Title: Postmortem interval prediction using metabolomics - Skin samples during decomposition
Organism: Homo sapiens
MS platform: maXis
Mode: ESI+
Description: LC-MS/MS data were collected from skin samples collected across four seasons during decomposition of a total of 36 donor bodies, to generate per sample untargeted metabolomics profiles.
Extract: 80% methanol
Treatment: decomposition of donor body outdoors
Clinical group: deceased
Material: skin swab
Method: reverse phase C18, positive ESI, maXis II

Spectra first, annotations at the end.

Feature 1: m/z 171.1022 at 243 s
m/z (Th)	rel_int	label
171.1024	999	C9H15O3+ (precursor)
99.0455	158	C5H7O2+
107.0865	139	C8H11+
101.0245	137	C4H5O3+
111.0445	125	C6H7O2+
125.0979	68	C8H13O+
135.0808	62	C9H11O+
93.0723	57
153.0903	44	C9H13O2+
81.0701	22	C6H9+
115.0354	18
117.0705	17	C9H9+
97.1019	16	C7H13+
93.0328	16	C6H5O+
91.0552	14	C7H7+
79.0565	14
85.0653	14	C5H9O+
107.0584	13
109.1019	13	C8H13+
108.0903	13
119.0346	12
99.0126	12
111.0807	12	C7H11O+
97.0287	10	C5H5O2+
100.0499	10
102.0293	8
83.0535	7
112.0501	7
Feature 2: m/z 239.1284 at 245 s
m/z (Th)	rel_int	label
163.0759	999	C10H11O2+
105.0347	127	C7H5O+
164.0789	113
117.0921	94	C6H13O2+
239.1279	40	C13H19O4+ (precursor)
Feature 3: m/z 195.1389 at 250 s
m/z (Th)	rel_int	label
195.1386	999	C12H19O2+ (precursor)
149.1341	225	C11H17+
133.0990	93
177.1287	91	C12H17O+
81.0700	90	C6H9+
135.1167	68	C10H15+
159.1201	68
107.0881	67
91.0556	59	C7H7+
83.0878	57
95.0858	53	C7H11+
167.1414	46	C11H19O+
93.0701	38	C7H9+
153.0951	34
160.1210	32
121.1015	31	C9H13+
131.0872	28	C10H11+
123.1189	28
97.0678	27
99.0827	26
111.0821	26	C7H11O+
117.0717	26	C9H9+
109.1018	25	C8H13+
134.1052	20
178.1283	18
109.0687	17
95.0495	16	C6H7O+
85.0678	15
Feature 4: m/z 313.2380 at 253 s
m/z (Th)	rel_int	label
295.2252	999	C18H31O3+
277.2159	964	C18H29O2+
173.1177	754	C9H17O3+
149.0623	569
293.2110	362
109.1026	191	C8H13+
278.2229	175
294.2146	160
155.1071	126	C9H15O2+
189.1132	118	C9H17O4+
311.2244	114
296.2146	109
95.0850	104	C7H11+
105.0741	93
278.2018	93
275.1956	92
249.2216	90	C17H29O+
231.2154	88
259.1967	84
137.0965	83	C9H13O+
105.0347	78	C7H5O+
173.0721	78
275.2134	66
139.1129	64	C9H15O+
97.1007	62	C7H13+
133.1028	58	C10H13+
174.1150	57
125.0948	56	C8H13O+
Feature 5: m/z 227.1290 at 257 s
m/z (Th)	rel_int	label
209.1182	999	C12H17O3+
227.1298	375	C12H19O4+ (precursor)
191.1116	219
163.1145	206
210.1164	190
173.0940	109
210.1937	93
211.1333	84
135.1208	83
121.1018	80	C9H13+
169.0917	75
129.0418	74
211.0841	74
163.0636	70
109.0609	69
155.0853	67	C12H11+
145.1070	65
130.0530	64
163.0830	64
107.0487	63	C7H7O+
157.1095	63
111.0633	61
149.0646	59
155.1132	57
195.0599	57
217.1433	57
168.1535	56
125.0898	54
Feature 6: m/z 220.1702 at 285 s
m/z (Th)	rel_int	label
220.1697	999	C14H22NO+ (precursor)
105.0709	288	C8H9+
122.0978	225	C8H12N+
123.1007	20
99.0857	14
106.0647	13	C7H8N+
175.1122	12	C12H15O+
122.0285	7
Feature 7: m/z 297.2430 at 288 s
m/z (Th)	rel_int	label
279.2332	999	C18H31O2+
280.2392	124
295.2302	113
123.1205	113
277.2168	85
261.2178	83
243.2037	69
297.2444	66	C18H33O3+ (precursor)
109.1011	65	C8H13+
95.0776	63
278.2179	61
149.1323	59	C11H17+
107.0854	59	C8H11+
137.0979	55	C9H13O+
209.1488	52
95.0894	52
223.1802	52
169.0868	49	C9H13O3+
155.1081	44	C9H15O2+
279.1530	42
249.2235	41	C17H29O+
137.1355	40
179.1450	40
260.2037	37
181.1203	35
195.1377	35
295.1695	34
125.0996	33
Feature 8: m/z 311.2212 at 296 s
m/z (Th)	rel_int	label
275.1997	999	C18H27O2+
293.2112	713	C18H29O3+
175.0983	428	C8H15O4+
177.1290	329	C12H17O+
257.1921	275	C18H25O+
133.1018	206	C10H13+
276.2031	205
247.2078	184	C17H27O+
159.1176	178	C12H15+
99.0809	174	C6H11O+
111.0836	145
294.2152	124
311.2199	112	C18H31O4+ (precursor)
161.0952	112	C11H13O+
163.1098	110
201.1250	103
229.1924	97
157.0892	96
93.0715	83	C7H9+
135.1173	83	C10H15+
231.2096	80	C17H27+
149.1322	80	C11H17+
91.0555	76	C7H7+
95.0872	76	C7H11+
161.1333	63	C12H17+
258.1935	60
125.0964	56	C8H13O+
187.1105	55
Feature 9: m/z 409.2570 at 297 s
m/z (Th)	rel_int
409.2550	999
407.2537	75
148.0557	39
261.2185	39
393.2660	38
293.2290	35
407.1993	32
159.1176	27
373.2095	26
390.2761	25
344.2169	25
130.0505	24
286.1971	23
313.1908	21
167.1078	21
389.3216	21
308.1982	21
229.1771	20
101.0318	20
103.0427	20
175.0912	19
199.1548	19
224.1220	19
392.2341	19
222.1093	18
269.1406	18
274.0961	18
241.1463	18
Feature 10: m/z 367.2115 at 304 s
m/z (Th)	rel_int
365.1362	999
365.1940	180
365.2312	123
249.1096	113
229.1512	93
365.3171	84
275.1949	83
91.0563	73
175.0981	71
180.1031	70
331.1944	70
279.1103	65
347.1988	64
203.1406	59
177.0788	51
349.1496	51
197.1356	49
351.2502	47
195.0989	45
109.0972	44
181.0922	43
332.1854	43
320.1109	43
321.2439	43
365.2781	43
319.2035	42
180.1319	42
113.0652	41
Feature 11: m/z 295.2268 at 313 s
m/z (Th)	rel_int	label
295.2273	999	C18H31O3+ (precursor)
277.2182	609	C18H29O2+
279.2325	258
293.2153	121
189.1119	105
278.2209	99
151.1120	79	C10H15O+
121.1053	58
173.1181	47	C9H17O3+
165.1306	46
149.1367	45
179.1441	44	C12H19O+
161.1315	44	C12H17+
261.2125	38
259.2035	37	C18H27O+
107.0868	37	C8H11+
276.1937	35
95.0863	35	C7H11+
125.0958	33	C8H13O+
113.1000	33
99.0796	32	C6H11O+
249.2231	31	C17H29O+
137.1364	27
277.1486	27
177.1292	27	C12H17O+
275.2059	26
147.1198	26
109.0985	22
Feature 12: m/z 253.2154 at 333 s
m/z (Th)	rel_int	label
235.2050	999	C16H27O+
217.1952	693	C16H25+
253.2163	395	C16H29O2+ (precursor)
97.1029	210	C7H13+
111.1176	174	C8H15+
236.2091	153
193.1932	109	C14H25+
218.1980	107
133.1046	102
179.1433	100	C12H19O+
151.1127	90	C10H15O+
165.1279	90	C11H17O+
121.1031	87
83.0863	85	C6H11+
125.1330	84	C9H17+
147.1167	83
161.1335	81
95.0877	71
151.1469	65	C11H19+
169.1230	65	C10H17O2+
109.1015	62	C8H13+
175.1486	61	C13H19+
183.1373	57	C11H19O2+
123.1184	56	C9H15+
157.1230	55	C9H17O2+
137.1316	55	C10H17+
143.1060	51	C8H15O2+
149.1317	47	C11H17+
Feature 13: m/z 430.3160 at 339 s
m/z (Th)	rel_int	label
412.3055	999	C23H42NO5+
148.0604	350	C5H10NO4+
413.3048	215
130.0524	179
102.0558	91	C4H8NO2+
265.2527	66	C18H33O+
394.2811	47
293.2175	36
430.3099	35
149.0573	29
247.2393	26
414.3157	26
131.0511	22
410.2878	21
Feature 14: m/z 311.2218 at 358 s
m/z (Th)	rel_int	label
293.2104	999	C18H29O3+
275.1999	592	C18H27O2+
151.1115	327	C10H15O+
215.1299	298	C11H19O4+
247.2026	280
294.2127	265
311.2217	216	C18H31O4+ (precursor)
109.1029	194	C8H13+
125.0984	153
167.0863	151	C13H11+
257.1873	150	C18H25O+
276.2018	150
177.1280	149	C12H17O+
295.2232	147
169.1207	126	C10H17O2+
195.1351	125
133.1012	124	C10H13+
291.2011	117
110.1074	106
123.1166	105	C9H15+
139.1103	94	C9H15O+
294.2422	93
309.1917	87
105.0732	85
153.1246	78
265.2177	78	C17H29O2+
193.1551	73
159.1146	72
Feature 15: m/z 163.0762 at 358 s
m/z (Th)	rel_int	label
163.0764	999	C10H11O2+ (precursor)
105.0346	371	C7H5O+
106.0363	18
91.0571	9
Feature 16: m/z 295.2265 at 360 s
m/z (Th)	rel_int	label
277.2171	999	C18H29O2+
295.2258	522	C18H31O3+ (precursor)
189.1135	238
293.2154	238
278.2183	153
121.1046	145
259.2085	119	C18H27O+
279.2298	110
99.0828	104
233.2305	102
151.1122	95	C10H15O+
179.1424	92	C12H19O+
161.1334	82	C12H17+
97.0665	79	C6H9O+
135.1199	74
97.1028	68	C7H13+
195.1398	67	C12H19O2+
107.0840	65	C8H11+
109.1005	65	C8H13+
125.0977	56	C8H13O+
149.1340	56	C11H17+
111.0834	55
95.0862	55	C7H11+
275.2030	51
119.0882	51
137.0973	50	C9H13O+
113.1013	47
91.0563	46
Feature 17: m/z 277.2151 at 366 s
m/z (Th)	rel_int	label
277.2162	999	C18H29O2+ (precursor)
179.1436	396	C12H19O+
95.0874	108
121.1027	92	C9H13+
107.0860	82	C8H11+
99.0791	71	C6H11O+
135.1169	65	C10H15+
177.1240	42
109.1030	35	C8H13+
149.1326	31	C11H17+
173.1300	30
241.1993	28
167.1069	28	C10H15O2+
136.1180	27
119.0893	25
259.1970	25
81.0689	24	C6H9+
93.0696	24	C7H9+
161.1325	23	C12H17+
137.0952	23	C9H13O+
199.1485	23	C15H19+
133.1031	22	C10H13+
92.0571	22
181.1050	22
235.1537	22
161.1035	21
153.1298	20
117.0740	20
Feature 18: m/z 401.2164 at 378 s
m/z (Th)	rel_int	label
271.0809	999	C12H15O7+
215.0199	871	C8H7O7+
187.0233	767	C7H7O6+
169.0128	412	C7H5O5+
299.1516	223	C15H23O6+
243.0870	221	C11H15O6+
141.0198	202	C6H5O4+
159.0308	168
188.0199	112
401.2183	96	C20H33O8+ (precursor)
327.1460	87	C16H23O7+
143.0413	83
216.0203	81
300.1586	80
328.1416	66
272.0790	61
170.0176	59
399.2887	58
193.1198	54
273.0879	49
328.2096	44
168.9849	42
151.0021	42
109.1070	41
243.0394	41
229.1485	38
341.2557	37
113.0216	36
Feature 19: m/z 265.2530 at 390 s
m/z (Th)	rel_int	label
265.2525	999	C18H33O+ (precursor)
247.2424	285	C18H31+
95.0884	62
248.2439	59
121.1015	50	C9H13+
111.1203	38
83.0869	32	C6H11+
163.1445	29
125.1339	27	C9H17+
149.1343	27	C11H17+
97.1046	23
109.0925	23
165.1634	22	C12H21+
151.1185	21
135.1153	19	C10H15+
177.1676	17
247.1749	16
93.0730	16
97.0675	16
123.1220	15
81.0702	15	C6H9+
137.1362	14
151.1479	14	C11H19+
181.1850	13
248.2060	13
192.1662	13
247.1445	12
113.1001	12
Feature 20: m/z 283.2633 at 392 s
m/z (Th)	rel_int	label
265.2525	999	C18H33O+
247.2426	744	C18H31+
283.2628	318	C18H35O2+ (precursor)
125.0976	236	C8H13O+
181.1565	235
266.2620	222
195.1743	190	C13H23O+
163.1500	186
97.1048	181
177.1644	177
129.0922	177	C7H13O2+
167.1421	173	C11H19O+
85.1012	171	C6H13+
153.1270	170	C10H17O+
185.1547	133	C11H21O2+
209.1956	128
149.1317	123	C11H17+
227.1970	120
139.1156	120
248.2396	119
199.1690	116	C12H23O2+
125.1293	113
135.1163	112	C10H15+
171.1407	110
83.0842	105	C6H11+
95.0878	103
213.1886	98
182.1641	97
Feature 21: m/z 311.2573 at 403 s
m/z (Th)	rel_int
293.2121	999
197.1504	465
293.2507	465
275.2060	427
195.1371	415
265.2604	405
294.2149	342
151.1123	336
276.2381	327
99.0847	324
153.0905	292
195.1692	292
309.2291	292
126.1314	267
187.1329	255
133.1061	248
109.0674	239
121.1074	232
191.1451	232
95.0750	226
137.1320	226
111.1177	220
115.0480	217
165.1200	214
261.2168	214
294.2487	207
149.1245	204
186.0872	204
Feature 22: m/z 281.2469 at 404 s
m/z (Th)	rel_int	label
263.2364	999	C18H31O+
281.2456	794	C18H33O2+ (precursor)
245.2262	443	C18H29+
97.1027	347	C7H13+
95.0867	268	C7H11+
111.1183	246	C8H15+
161.1334	138
125.1324	136	C9H17+
264.2392	134
155.1443	129	C10H19O+
165.1280	128	C11H17O+
246.2300	125
207.1744	117	C14H23O+
151.1124	114	C10H15O+
175.1478	107
179.1440	105	C12H19O+
189.1626	105
83.0885	104
123.1166	94	C9H15+
167.1443	90	C11H19O+
109.1046	90
163.1493	83	C12H19+
221.2287	81	C16H29+
193.1632	80
253.2507	80	C17H33O+
169.1246	78
141.1300	76
137.1336	76	C10H17+
Feature 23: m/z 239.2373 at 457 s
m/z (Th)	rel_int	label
95.0853	999	C7H11+
109.1024	638	C8H13+
163.0716	344
239.2397	265	C16H31O+ (precursor)
105.0335	246
81.0707	242	C6H9+
123.1158	242	C9H15+
85.1025	231	C6H13+
99.1197	221
151.1475	209	C11H19+
97.1011	203	C7H13+
83.0893	185
137.1340	167	C10H17+
111.1198	164
164.0853	136
95.0637	120
93.0709	111	C7H9+
117.0976	108
163.0163	106
153.1573	73
139.1411	69
96.0929	67
109.0702	67
155.1809	64	C11H23+
205.1193	62
137.0986	56
194.1889	55
223.1351	55
Feature 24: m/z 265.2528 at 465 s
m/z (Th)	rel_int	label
265.2524	999	C18H33O+ (precursor)
247.2401	131	C18H31+
121.1002	70	C9H13+
151.1495	53	C11H19+
177.1672	47
248.2442	45
95.0873	36	C7H11+
135.1114	36
163.1477	30	C12H19+
191.1758	29
153.1269	25	C10H17O+
93.0692	22	C7H9+
109.1048	21
249.2523	20
111.1083	20
137.1311	20	C10H17+
123.1142	19
153.0654	17
116.0921	15
191.1400	15
98.1072	15
83.0873	15	C6H11+
107.0788	14
150.1423	14
190.1323	13
98.0661	13
247.2072	13
97.0995	12	C7H13+
Feature 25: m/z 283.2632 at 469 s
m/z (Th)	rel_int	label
265.2525	999	C18H33O+
247.2410	504	C18H31+
283.2633	281	C18H35O2+ (precursor)
181.1609	253
199.1679	198	C12H23O2+
153.1312	194
227.2007	186	C14H27O2+
171.1386	182	C10H19O2+
213.1847	171	C13H25O2+
97.1021	162	C7H13+
167.1449	160	C11H19O+
143.1103	158
266.2544	154
191.1807	141
109.1034	121
125.0961	121	C8H13O+
85.1025	117	C6H13+
149.1335	116	C11H17+
248.2476	111
121.0999	105	C9H13+
185.1506	105
209.1985	104
177.1695	99
123.1186	94	C9H15+
115.0760	85	C6H11O2+
95.0867	77	C7H11+
157.1215	76	C9H17O2+
125.1365	75

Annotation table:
1 (171.1022): The ion is C9H15O3+.
2 (239.1284): C13H19O4+; most likely C13H18O4 as [M+H]+. No structure assigned. Class: Benzene and substituted derivatives. Confidence 1.00.
Possible structures for C13H18O4 [M+H]+ (probability): 0.30 1-(2-hydroxypropoxy)propan-2-yl benzoate, CC(O)COCC(C)OC(=O)c1ccccc1; 0.12 3-(3-hydroxypropoxy)propyl benzoate, O=C(OCCCOCCCO)c1ccccc1; 0.06 2-(2-hydroxypropoxy)propyl benzoate, CC(O)COC(C)COC(=O)c1ccccc1; 0.06 1-(1-hydroxypropan-2-yloxy)propan-2-yl benzoate, CC(CO)OCC(C)OC(=O)c1ccccc1; 0.03 2-(1-hydroxypropan-2-yloxy)propyl benzoate, CC(CO)OC(C)COC(=O)c1ccccc1; 0.43 something else
3 (195.1389): The ion is C12H19O2+. Confidence 1.00.
4 (313.2380): The ion is C18H33O4+.
5 (227.1290): The ion is C12H19O4+. May be an in-source fragment. Confidence 0.94.
6 (220.1702): C14H22NO+; most likely C14H21NO as [M+H]+. No structure assigned. Class: Fatty Acyls. Confidence 0.99.
Possible structures for C14H21NO [M+H]+ (probability): 0.13 3-methyl-N-(2-phenylethyl)pentanamide, CCC(C)CC(=O)NCCc1ccccc1; 0.09 Phenylethylamide 219.2, CCCCCC(=O)NCCc1ccccc1; 0.78 something else
7 (297.2430): C18H33O3+; most likely C18H32O3 as [M+H]+. No structure assigned. Confidence 0.72.
8 (311.2212): The ion is C18H31O4+. Class: Fatty Acyls. Confidence 1.00.
9 (409.2570): Unknown.
10 (367.2115): No confident match or formula.
11 (295.2268): The ion is C18H31O3+. Confidence 1.00.
12 (253.2154): The ion is C16H29O2+.
13 (430.3160): C23H44NO6+; most likely C23H43NO6 as [M+H]+. No structure assigned. Class: Carboxylic acids and derivatives. Confidence 0.96.
Possible structures for C23H43NO6 [M+H]+ (probability): 0.30 2-(12-hydroxyoctadecanoylamino)pentanedioic acid, CCCCCCC(O)CCCCCCCCCCC(=O)NC(CCC(=O)O)C(=O)O; 0.09 3-hydroxyoctadecanoyl glutamic acid, CCCCCCCCCCCCCCCC(O)CC(=O)NC(CCC(=O)O)C(=O)O (in silico); 0.61 something else
14 (311.2218): The ion is C18H31O4+.
15 (163.0762): The ion is C10H11O2+. May be an in-source fragment.
16 (295.2265): The ion is C18H31O3+. Confidence 1.00.
17 (277.2151): The ion is C18H29O2+. Confidence 0.99.
18 (401.2164): C20H33O8+; most likely C20H32O8 as [M+H]+. No structure assigned. Class: Carboxylic acids and derivatives. Confidence 0.96.
19 (265.2530): The ion is C18H33O+.
20 (283.2633): The ion is C18H35O2+.
21 (311.2573): Not annotated.
22 (281.2469): The ion is C18H33O2+. Class: Fatty Acyls.
23 (239.2373): The ion is C16H31O+. Class: Fatty Acyls.
24 (265.2528): The ion is C18H33O+.
25 (283.2632): The ion is C18H35O2+. Confidence 1.00.
